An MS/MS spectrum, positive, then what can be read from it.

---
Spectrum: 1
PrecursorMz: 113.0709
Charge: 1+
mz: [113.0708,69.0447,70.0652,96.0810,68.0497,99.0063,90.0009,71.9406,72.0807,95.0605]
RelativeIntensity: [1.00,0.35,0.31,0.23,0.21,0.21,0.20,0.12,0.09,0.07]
label: ["C5H9N2O+ (precursor)","C3H5N2+ loss of C2H4O","C4H8N+ loss of HNCO",null,"C4H6N+ loss of CH3NO",null,null,null,null,"C5H7N2+ loss of H2O"]
-> The ion is C5H9N2O+. Estimated probability 1.00. Retention 1.0 min.

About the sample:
Source: Mus musculus
Instrument: Q Exactive
Preparation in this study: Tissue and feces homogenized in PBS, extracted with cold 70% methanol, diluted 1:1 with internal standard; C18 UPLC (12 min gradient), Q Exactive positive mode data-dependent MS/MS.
Material: cecum
Extract: 70% methanol
Genotype: wild type
Study: BAAT knockout mouse metabolome
Tags: Mouse, bile acid, BAAT
